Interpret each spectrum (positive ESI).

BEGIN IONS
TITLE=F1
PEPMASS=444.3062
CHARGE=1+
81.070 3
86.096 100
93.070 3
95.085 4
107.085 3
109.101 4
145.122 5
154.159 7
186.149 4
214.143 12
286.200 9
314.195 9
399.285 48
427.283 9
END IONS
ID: Peaks explained: 399.285 C21H39N2O5+, 86.096 C5H12N+. Ion C22H42N3O6+, likely [M+NH4]+ of C22H38N2O6; structure open. Likely class: Peptidomimetics. Retention time: 619 s.

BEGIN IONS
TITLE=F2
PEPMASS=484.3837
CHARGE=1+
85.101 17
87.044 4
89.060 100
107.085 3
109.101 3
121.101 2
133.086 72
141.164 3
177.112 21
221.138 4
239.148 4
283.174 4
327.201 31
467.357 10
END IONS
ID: Ion C24H54NO8+, likely [M+NH4]+ of C24H50O8; structure open. Retention time: 617 s.
Structure candidates for C24H50O8 [M+NH4]+, most likely first: CCCCCCCCCCOCCOCCOCCOCCOCCOCCOCCO 0.50; something else 0.50

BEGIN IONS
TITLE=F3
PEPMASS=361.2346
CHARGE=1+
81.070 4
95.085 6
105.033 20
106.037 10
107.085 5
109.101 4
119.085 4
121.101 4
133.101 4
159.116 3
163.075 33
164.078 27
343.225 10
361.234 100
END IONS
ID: Assigned ions: 163.075 C10H11O2+, 107.085 C8H11+, 105.033 C7H5O+, 95.085 C7H11+. Ion C20H34NaO4+, likely [M+Na]+ of C20H34O4; structure open. Retention time: 625 s.

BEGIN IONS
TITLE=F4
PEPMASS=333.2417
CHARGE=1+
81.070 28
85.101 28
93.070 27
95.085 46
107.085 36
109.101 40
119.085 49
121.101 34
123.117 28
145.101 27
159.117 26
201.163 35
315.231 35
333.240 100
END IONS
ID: Fragment formulas: 315.231 C21H31O2+, 201.163 C15H21+, 119.085 C9H11+, 109.101 C8H13+, 107.085 C8H11+, 95.085 C7H11+. Composition C21H33O3+; not identified further. Retention time: 648 s.

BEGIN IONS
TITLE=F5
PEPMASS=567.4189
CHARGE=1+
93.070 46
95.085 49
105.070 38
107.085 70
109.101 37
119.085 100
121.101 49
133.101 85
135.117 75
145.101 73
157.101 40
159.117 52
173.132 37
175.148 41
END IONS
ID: Main product ions: 135.117 C10H15+, 119.085 C9H11+, 107.085 C8H11+. Composition C40H55O2+; not identified further. Retention time: 728 s.

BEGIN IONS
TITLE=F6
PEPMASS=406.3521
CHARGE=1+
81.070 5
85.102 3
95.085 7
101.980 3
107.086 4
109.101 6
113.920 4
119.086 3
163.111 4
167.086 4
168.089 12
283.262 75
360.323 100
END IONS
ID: Assigned ions: 109.101 C8H13+, 95.085 C7H11+, 81.070 C6H9+. Ion C22H48NO5+, likely [M+NH4]+ of C22H44O5; structure open. Likely class: Fatty Acyls. Retention time: 687 s.
Structure candidates for C22H44O5 [M+NH4]+, most likely first: 2-[2-(2-hydroxyethoxy)ethoxy]ethyl hexadecanoate, CCCCCCCCCCCCCCCC(=O)OCCOCCOCCO 0.46; something else 0.54

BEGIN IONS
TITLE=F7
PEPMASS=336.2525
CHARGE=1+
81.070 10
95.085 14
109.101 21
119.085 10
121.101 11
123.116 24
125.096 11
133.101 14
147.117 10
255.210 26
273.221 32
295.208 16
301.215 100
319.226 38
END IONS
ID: Fragment formulas: 319.226 C20H31O3+, 301.215 C20H29O2+, 273.221 C19H29O+. Ion C20H34NO3+, likely [M+NH4]+ of C20H30O3; structure open. Likely class: Prenol lipids. Retention time: 629 s.
Structure candidates for C20H30O3 [M+NH4]+, most likely first: Isosteviol, CC12CCC3C(CCC4C(C)(C(=O)O)CCCC34C)(CC1=O)C2 0.45; CC(C)C1=CC2(O)CCC3C(C)(C)CCCC34C(=O)OC24CC1 0.05; something else 0.50

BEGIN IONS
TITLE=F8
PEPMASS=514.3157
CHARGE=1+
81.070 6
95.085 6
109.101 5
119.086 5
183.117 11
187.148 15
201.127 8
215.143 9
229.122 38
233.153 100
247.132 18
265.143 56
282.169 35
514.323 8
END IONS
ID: Assigned ions: 282.169 C15H24NO4+, 265.143 C15H21O4+, 233.153 C15H21O2+, 229.122 C15H17O2+. Composition C30H44NO6+; not identified further. Retention time: 617 s.

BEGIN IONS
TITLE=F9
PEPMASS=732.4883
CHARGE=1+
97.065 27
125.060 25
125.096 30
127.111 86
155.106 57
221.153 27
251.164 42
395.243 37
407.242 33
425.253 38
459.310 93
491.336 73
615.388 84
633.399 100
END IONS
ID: Assigned ions: 633.399 C36H57O9+, 615.388 C36H55O8+, 127.111 C8H15O+. Ion C38H70NO12+, likely [M+NH4]+ of C38H66O12; structure open. Retention time: 693 s.

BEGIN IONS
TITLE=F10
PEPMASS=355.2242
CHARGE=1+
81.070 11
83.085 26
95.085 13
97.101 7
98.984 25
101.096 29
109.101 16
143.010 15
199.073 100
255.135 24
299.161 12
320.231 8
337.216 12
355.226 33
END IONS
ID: Peaks explained: 199.073 C6H16O5P+, 101.096 C6H13O+, 98.984 H4O4P+, 83.085 C6H11+. Ion C16H36O6P+, likely [M+H]+ of C16H35O6P; structure open. Likely class: Organic phosphoric acids and derivatives. Retention time: 620 s.
Structure candidates for C16H35O6P [M+H]+, most likely first: CCCCOCCOP(=O)(OCCCC)OCCOCCCC (in silico) 0.22; something else 0.78

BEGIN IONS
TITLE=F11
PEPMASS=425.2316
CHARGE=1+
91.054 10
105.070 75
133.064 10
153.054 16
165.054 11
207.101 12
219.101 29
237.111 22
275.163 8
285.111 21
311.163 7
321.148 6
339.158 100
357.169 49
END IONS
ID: Assigned ions: 357.169 C21H25O5+, 339.158 C21H23O4+, 105.070 C8H9+. Composition C26H33O5+; not identified further. Retention time: 622 s.

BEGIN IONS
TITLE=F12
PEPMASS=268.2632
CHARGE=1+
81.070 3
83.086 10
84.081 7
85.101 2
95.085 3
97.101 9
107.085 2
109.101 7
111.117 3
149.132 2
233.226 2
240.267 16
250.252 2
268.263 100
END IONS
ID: Peaks explained: 240.267 C16H34N+, 97.101 C7H13+, 83.086 C6H11+. Composition C17H34NO+; not identified further. Retention time: 744 s.

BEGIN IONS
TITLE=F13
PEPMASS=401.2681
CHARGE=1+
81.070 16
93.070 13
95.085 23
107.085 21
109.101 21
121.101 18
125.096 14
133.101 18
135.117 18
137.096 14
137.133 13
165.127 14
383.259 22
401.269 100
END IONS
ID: Fragments: 109.101 C8H13+, 107.085 C8H11+, 95.085 C7H11+. Composition C25H37O4+; not identified further. Retention time: 621 s.

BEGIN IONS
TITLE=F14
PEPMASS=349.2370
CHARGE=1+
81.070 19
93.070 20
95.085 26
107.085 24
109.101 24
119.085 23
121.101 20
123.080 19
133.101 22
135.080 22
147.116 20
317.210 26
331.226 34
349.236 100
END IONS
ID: Assigned ions: 331.226 C21H31O3+, 109.101 C8H13+, 107.085 C8H11+, 95.085 C7H11+. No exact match. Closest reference: FA 18:2;O3 ([M+H-2H2O]+ 293.2111), shifted by +56.0262 (+C3H4O). 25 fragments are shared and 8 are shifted. That gives C21H33O4+. The scaffold is a hypothesis. Retention time: 630 s.

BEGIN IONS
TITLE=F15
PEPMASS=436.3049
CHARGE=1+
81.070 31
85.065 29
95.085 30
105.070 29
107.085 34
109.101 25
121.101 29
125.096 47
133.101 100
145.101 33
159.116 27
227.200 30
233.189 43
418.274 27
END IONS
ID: Main product ions: 233.189 C16H25O+, 125.096 C8H13O+. Composition C25H42NO5+; not identified further. Retention time: 656 s.

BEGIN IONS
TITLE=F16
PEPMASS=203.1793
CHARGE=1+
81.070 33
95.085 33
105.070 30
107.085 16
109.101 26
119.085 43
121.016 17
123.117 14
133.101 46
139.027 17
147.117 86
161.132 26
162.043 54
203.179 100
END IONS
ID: Fragment formulas: 147.117 C11H15+, 119.085 C9H11+. Composition C15H23+; not identified further. Retention time: 675 s.

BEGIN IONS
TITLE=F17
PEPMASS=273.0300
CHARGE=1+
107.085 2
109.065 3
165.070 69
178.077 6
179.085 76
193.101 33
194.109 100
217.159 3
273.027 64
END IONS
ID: No annotation. Retention time: 655 s.

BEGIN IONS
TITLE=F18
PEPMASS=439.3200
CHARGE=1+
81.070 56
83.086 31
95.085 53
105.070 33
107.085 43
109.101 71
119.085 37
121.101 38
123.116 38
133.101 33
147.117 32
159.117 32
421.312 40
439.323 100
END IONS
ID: Assigned ions: 109.101 C8H13+, 81.070 C6H9+. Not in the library, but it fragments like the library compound (CC(=CCCC(C)C1CCC2(C)C3=CCC4C(C)(C)C(=O)CCC4(C)C3CCC12C)C(=O)O) offset by -16.0313 = -CH4. (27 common, 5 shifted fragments) So [M+H]+ of C29H42O3. The scaffold is a hypothesis. Retention time: 670 s.

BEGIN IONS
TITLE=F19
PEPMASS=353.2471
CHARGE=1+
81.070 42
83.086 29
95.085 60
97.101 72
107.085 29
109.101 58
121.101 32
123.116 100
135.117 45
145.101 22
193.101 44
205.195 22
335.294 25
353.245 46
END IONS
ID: Fragments: 193.101 C15H13+, 135.117 C10H15+, 123.116 C9H15+, 109.101 C8H13+, 97.101 C7H13+, 95.085 C7H11+. Composition C24H33O2+; not identified further. Retention time: 672 s.

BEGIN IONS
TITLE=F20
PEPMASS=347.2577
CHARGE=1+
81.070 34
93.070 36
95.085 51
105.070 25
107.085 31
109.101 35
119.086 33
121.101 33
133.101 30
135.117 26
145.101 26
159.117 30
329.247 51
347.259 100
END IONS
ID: Assigned ions: 329.247 C22H33O2+, 109.101 C8H13+, 95.085 C7H11+, 93.070 C7H9+. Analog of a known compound (CC1=C(CCC(C)CC(=O)O)C2(C)CCCC(C)(C)C2C(=O)C1); mass difference +26.0157, +C2H2. 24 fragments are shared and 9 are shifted. That gives C22H34O3 ([M+H]+). The link is tentative. Retention time: 636 s.

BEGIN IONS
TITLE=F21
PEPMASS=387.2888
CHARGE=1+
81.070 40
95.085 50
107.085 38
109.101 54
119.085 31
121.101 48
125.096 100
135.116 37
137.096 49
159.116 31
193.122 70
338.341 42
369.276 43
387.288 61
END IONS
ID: Composition C25H39O3+; not identified further. Retention time: 667 s.

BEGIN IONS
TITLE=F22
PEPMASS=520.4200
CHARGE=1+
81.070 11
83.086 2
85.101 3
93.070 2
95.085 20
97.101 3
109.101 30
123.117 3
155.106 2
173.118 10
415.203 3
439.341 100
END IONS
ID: Fragment formulas: 439.341 C26H47O5+, 109.101 C8H13+, 95.085 C7H11+, 81.070 C6H9+. Ion C28H58NO7+, likely [M+NH4]+ of C28H54O7; structure open. Likely class: Glycerolipids. Retention time: 704 s.

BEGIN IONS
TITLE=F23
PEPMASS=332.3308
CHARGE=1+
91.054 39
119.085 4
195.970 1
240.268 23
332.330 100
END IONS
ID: Fragments: 240.268 C16H34N+, 119.085 C9H11+, 91.054 C7H7+. Composition C23H42N+; not identified further. Likely class: Benzene and substituted derivatives. Retention time: 777 s.
